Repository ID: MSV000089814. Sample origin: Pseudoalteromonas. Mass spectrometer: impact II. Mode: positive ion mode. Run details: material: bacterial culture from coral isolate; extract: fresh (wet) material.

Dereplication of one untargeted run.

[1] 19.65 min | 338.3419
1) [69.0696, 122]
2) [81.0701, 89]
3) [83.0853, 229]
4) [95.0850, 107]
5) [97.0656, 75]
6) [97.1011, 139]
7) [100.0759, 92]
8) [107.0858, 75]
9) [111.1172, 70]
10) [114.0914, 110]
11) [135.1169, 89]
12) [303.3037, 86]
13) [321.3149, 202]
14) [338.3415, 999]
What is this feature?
Tentative: FA 22:1 amide (C22H43NO, [M+H]+).
Annotated peaks: 338.3415 C22H44NO+ precursor; 321.3149 C22H41O+; 303.3037 C22H39+; 135.1169 C10H15+; 114.0914 C6H12NO+; 111.1172 C8H15+; 107.0858 C8H11+; 100.0759 C5H10NO+; 97.1011 C7H13+; 97.0656 C6H9O+; 95.0850 C7H11+; 83.0853 C6H11+; 81.0701 C6H9+; 69.0696 C5H9+

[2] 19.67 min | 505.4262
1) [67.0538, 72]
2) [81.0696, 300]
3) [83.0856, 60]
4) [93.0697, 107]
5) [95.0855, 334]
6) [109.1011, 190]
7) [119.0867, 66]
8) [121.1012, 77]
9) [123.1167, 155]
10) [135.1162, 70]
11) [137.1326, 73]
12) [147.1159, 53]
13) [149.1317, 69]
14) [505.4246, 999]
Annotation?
The ion is C32H57O4+.
Annotated peaks: 505.4246 C32H57O4+ precursor; 149.1317 C11H17+; 147.1159 C11H15+; 137.1326 C10H17+; 135.1162 C10H15+; 123.1167 C9H15+; 121.1012 C9H13+; 109.1011 C8H13+; 95.0855 C7H11+; 93.0697 C7H9+; 83.0856 C6H11+; 81.0696 C6H9+; 67.0538 C5H7+

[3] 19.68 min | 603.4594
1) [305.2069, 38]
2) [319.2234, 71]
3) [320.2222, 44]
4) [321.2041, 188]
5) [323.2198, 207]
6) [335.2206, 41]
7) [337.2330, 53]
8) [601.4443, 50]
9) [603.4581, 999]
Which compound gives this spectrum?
Likely formula C35H64O6 ([M+Na]+, ion C35H64NaO6+).
Annotated peaks: 603.4581 C35H64NaO6+ precursor; 337.2330 C18H34NaO4+; 335.2206 C20H31O4+; 321.2041 C17H30NaO4+; 319.2234 C18H32NaO3+

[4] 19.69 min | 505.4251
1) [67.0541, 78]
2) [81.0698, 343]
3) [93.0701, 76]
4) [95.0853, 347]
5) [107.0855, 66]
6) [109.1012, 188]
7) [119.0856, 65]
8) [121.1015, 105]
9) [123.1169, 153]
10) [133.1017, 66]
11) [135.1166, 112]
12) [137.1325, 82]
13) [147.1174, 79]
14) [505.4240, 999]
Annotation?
The ion is C32H57O4+.
Annotated peaks: 505.4240 C32H57O4+ precursor; 147.1174 C11H15+; 137.1325 C10H17+; 135.1166 C10H15+; 133.1017 C10H13+; 123.1169 C9H15+; 121.1015 C9H13+; 119.0856 C9H11+; 109.1012 C8H13+; 107.0855 C8H11+; 95.0853 C7H11+; 93.0701 C7H9+; 81.0698 C6H9+; 67.0541 C5H7+

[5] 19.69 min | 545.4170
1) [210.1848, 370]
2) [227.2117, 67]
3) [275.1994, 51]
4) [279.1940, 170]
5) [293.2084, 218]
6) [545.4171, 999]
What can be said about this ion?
Unknown.
